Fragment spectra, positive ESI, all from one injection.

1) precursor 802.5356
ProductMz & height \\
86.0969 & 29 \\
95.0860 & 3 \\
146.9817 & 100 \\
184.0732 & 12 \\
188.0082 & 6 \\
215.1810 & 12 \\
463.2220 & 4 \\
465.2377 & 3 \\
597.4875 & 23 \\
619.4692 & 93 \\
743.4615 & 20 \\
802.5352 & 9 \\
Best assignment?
C44H78NNaO8P+; most likely C44H78NO8P as [M+Na]+. No structure assigned. Likely class: Glycerophospholipids. Confidence 0.95. tR 20.6 min.

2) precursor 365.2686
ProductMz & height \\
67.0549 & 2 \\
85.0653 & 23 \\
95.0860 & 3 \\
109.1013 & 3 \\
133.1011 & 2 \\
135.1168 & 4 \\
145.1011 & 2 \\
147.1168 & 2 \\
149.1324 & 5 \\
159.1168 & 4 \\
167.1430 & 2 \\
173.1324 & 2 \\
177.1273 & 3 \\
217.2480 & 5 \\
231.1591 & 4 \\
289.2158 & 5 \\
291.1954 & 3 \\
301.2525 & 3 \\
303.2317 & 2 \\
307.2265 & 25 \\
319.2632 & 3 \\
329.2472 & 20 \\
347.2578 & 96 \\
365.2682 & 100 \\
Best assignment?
Assigned ions: 347.2578 C22H35O3+, 307.2265 C19H31O3+, 85.0653 C5H9O+. Composition C22H37O4+; not identified further. Confidence 0.99. tR 20.7 min.

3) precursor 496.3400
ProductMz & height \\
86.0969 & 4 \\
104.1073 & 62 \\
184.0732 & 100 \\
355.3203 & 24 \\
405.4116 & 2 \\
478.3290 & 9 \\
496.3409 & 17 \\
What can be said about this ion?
Composition C24H51NO7P+; not identified further. Confidence 1.00. tR 20.7 min.

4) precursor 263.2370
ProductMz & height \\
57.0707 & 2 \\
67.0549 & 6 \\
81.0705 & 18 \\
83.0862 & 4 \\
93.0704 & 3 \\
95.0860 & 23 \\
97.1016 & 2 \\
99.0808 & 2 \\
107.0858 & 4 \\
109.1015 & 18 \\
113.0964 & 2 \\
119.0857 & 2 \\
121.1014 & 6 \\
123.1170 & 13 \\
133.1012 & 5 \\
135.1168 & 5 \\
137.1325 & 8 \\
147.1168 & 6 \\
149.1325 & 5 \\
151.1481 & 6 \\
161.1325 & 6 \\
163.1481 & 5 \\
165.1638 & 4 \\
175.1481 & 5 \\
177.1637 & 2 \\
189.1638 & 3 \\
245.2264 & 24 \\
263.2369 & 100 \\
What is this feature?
Assigned ions: 245.2264 C18H29+, 137.1325 C10H17+, 123.1170 C9H15+, 109.1015 C8H13+, 95.0860 C7H11+, 81.0705 C6H9+. Composition C18H31O+; not identified further. Confidence 1.00. tR 20.7 min.

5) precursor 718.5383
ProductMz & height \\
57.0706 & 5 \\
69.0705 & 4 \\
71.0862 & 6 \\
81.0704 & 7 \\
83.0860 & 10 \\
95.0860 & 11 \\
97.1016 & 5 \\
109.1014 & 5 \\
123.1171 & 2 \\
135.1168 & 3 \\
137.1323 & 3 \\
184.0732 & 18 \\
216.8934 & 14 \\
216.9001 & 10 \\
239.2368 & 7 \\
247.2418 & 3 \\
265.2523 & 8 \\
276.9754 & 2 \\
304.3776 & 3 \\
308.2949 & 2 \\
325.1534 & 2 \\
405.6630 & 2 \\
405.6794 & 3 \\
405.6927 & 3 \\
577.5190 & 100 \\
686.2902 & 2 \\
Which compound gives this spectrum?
Composition C39H77NO8P+; not identified further. Confidence 0.99. tR 20.8 min.

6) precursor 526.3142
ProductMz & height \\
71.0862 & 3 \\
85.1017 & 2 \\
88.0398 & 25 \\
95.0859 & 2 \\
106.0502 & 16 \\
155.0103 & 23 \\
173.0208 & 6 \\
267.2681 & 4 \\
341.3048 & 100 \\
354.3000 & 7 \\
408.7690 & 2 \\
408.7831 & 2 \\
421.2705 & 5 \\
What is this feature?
Level 3: C24H48NO9P | [M+H]+ | LPS 18:0 or isomer. Compound class: lysophosphatidylserine. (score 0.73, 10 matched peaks). tR 20.8 min.

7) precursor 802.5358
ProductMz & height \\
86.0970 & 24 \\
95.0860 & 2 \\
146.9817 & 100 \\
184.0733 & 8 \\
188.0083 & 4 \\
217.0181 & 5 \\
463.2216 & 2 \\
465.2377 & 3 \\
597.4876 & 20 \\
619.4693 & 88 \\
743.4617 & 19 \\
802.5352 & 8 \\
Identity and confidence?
Fragments: 743.4617 C41H69NaO8P+, 146.9817 C2H5NaO4P+, 86.0970 C5H12N+. C44H78NNaO8P+; most likely C44H78NO8P as [M+Na]+. No structure assigned. Likely class: Glycerophospholipids. Confidence 0.96. tR 20.8 min.

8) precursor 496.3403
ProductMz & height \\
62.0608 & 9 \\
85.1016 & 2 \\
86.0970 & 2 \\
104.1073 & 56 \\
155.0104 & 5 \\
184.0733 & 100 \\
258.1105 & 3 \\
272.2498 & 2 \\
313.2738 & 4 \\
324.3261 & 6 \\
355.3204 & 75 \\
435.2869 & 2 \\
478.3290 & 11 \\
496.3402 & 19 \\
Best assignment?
Assigned ions: 478.3290 C24H49NO6P+, 355.3204 C22H43O3+, 324.3261 C21H42NO+, 184.0733 C5H15NO4P+, 104.1073 C5H14NO+, 62.0608 C2H8NO+. Composition C24H51NO7P+; not identified further. Likely class: Glycerophospholipids. Confidence 1.00. tR 20.8 min.

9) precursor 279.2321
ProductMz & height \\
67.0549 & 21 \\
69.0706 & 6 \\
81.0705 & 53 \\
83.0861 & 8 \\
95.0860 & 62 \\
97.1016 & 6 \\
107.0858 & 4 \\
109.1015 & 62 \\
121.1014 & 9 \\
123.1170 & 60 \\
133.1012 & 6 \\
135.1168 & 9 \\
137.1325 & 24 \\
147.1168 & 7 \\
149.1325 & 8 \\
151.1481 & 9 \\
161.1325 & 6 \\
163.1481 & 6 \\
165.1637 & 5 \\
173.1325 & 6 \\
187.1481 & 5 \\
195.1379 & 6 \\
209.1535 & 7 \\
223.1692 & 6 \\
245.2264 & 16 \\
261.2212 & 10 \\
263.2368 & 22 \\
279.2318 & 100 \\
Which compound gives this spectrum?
Assigned ions: 123.1170 C9H15+, 109.1015 C8H13+, 95.0860 C7H11+. Tentative: FA 18:3 (C18H30O2, [M+H]+). tR 20.8 min.

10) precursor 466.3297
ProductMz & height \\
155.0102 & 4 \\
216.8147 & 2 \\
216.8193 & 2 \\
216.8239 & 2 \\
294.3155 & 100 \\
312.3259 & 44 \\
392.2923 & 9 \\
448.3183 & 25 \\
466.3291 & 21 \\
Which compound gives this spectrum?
C23H49NO6P+; most likely C23H48NO6P as [M+H]+. No structure assigned. Likely class: Glycerophospholipids. Confidence 0.97. tR 20.9 min.

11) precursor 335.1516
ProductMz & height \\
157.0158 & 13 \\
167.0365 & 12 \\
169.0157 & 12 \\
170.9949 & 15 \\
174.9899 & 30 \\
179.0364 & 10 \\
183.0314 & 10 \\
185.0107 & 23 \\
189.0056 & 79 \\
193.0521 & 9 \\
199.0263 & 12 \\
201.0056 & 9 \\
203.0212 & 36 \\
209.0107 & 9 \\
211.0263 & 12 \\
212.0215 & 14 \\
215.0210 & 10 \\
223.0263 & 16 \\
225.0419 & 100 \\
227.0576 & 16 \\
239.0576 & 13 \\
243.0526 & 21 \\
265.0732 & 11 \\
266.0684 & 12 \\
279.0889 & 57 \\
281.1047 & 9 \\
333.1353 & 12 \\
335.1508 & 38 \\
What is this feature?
No annotation. tR 20.9 min.

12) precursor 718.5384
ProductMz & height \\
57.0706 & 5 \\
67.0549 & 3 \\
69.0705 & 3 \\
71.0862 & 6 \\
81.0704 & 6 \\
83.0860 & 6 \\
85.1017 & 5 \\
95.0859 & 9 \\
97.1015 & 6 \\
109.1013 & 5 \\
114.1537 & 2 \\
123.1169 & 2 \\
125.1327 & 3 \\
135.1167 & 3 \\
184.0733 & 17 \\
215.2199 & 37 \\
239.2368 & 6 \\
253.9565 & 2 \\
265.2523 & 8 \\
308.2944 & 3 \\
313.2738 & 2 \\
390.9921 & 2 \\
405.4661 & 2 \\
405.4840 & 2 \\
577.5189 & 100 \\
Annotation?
Composition C39H77NO8P+; not identified further. Likely class: Glycerophospholipids. Confidence 0.99. tR 20.9 min.

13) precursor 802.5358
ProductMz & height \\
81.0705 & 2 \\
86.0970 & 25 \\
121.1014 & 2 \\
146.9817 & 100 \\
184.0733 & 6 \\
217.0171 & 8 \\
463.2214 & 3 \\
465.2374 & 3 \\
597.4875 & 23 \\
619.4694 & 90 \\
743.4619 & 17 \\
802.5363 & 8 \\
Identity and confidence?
Main product ions: 146.9817 C2H5NaO4P+, 86.0970 C5H12N+. C44H78NNaO8P+; most likely C44H78NO8P as [M+Na]+. No structure assigned. Confidence 0.96. tR 20.9 min.

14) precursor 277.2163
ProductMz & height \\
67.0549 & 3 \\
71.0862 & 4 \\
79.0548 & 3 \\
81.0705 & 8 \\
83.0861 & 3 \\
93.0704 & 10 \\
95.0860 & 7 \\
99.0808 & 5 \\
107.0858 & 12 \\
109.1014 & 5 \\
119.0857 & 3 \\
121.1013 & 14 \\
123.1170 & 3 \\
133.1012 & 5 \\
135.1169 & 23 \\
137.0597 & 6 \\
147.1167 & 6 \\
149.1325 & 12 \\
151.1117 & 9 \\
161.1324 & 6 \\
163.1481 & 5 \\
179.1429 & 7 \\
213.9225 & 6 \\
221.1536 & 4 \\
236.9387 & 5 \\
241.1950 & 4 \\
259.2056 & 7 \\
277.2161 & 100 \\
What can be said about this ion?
Composition C18H29O2+; not identified further. May be an in-source fragment. Confidence 1.00. tR 21.0 min.

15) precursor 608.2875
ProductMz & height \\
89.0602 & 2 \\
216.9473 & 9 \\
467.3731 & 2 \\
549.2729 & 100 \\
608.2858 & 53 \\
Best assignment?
Unknown. tR 21.0 min.

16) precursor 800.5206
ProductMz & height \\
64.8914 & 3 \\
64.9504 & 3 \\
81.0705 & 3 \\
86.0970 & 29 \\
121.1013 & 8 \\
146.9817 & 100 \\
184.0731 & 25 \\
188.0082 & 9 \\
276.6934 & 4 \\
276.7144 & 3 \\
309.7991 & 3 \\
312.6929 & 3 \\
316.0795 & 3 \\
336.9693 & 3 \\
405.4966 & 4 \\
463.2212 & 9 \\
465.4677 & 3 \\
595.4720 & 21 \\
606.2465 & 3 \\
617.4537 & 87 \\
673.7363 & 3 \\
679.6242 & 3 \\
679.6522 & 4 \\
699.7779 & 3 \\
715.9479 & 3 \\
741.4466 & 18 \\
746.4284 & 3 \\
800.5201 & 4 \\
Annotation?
C44H76NNaO8P+; most likely C44H76NO8P as [M+Na]+. No structure assigned. Confidence 0.91. tR 21.0 min.

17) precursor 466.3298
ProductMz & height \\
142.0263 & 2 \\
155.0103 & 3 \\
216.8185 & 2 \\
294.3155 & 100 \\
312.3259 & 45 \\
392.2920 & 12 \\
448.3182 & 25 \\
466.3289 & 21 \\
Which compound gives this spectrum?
C23H49NO6P+; most likely C23H48NO6P as [M+H]+. No structure assigned. Likely class: Glycerophospholipids. Confidence 0.98. tR 21.0 min.

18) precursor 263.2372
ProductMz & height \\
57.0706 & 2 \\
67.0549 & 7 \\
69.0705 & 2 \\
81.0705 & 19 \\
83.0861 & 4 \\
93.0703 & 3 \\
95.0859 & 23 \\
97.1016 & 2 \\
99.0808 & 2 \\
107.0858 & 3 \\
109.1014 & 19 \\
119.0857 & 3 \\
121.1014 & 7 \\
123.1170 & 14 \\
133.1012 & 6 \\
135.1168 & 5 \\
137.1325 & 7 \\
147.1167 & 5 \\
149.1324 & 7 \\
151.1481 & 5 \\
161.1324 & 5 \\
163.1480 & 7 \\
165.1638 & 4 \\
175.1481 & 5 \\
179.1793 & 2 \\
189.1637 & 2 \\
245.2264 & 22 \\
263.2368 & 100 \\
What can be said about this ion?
Fragments: 245.2264 C18H29+, 109.1014 C8H13+, 95.0859 C7H11+, 81.0705 C6H9+. Composition C18H31O+; not identified further. Confidence 1.00. tR 21.0 min.

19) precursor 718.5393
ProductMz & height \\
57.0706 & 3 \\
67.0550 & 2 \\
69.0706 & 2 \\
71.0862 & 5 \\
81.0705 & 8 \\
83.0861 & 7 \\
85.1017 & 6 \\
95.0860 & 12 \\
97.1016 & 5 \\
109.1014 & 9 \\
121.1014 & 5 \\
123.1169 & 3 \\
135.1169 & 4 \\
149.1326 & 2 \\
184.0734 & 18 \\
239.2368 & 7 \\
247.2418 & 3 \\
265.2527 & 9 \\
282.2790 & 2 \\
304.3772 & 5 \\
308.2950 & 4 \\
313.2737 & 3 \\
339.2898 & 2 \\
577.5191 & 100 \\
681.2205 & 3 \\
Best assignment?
Composition C39H77NO8P+; not identified further. Likely class: Glycerophospholipids. Confidence 1.00. tR 21.0 min.

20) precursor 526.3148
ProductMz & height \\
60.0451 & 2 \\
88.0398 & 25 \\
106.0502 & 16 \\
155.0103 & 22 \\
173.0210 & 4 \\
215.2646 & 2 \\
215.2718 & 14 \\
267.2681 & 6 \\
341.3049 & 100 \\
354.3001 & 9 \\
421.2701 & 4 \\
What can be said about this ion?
Level 3: C24H48NO9P | [M+H]+ | LPS 18:0 or isomer. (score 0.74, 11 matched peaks). tR 21.1 min.

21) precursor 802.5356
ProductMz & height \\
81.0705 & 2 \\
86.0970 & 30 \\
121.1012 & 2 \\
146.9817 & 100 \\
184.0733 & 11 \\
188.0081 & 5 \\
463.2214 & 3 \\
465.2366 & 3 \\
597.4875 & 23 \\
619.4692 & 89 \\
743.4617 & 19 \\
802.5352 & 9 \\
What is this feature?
Peaks explained: 743.4617 C41H69NaO8P+, 188.0081 C4H8NNaO4P+, 146.9817 C2H5NaO4P+, 86.0970 C5H12N+. C44H78NNaO8P+; most likely C44H78NO8P as [M+Na]+. No structure assigned. Confidence 0.96. tR 21.1 min.

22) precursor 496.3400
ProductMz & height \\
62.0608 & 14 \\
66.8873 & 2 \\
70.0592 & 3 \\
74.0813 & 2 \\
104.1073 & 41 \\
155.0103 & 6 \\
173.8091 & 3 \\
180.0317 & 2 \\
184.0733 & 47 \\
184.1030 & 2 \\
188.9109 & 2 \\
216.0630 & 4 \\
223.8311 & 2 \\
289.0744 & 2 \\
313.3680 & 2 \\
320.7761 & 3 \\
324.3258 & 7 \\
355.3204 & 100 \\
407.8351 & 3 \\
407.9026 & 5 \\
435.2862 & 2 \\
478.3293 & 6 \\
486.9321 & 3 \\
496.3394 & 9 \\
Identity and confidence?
Composition C24H51NO7P+; not identified further. Likely class: Glycerophospholipids. Confidence 1.00. tR 21.1 min.

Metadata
Species: Euploea core
Acquired on: Q Exactive
Study design: Untargeted metabolomics of a gut segment (midgut, MG1) from the butterfly Euploea core.
Dataset: Euploeacore ECMG1gutsegment untargeted mzxml
Repository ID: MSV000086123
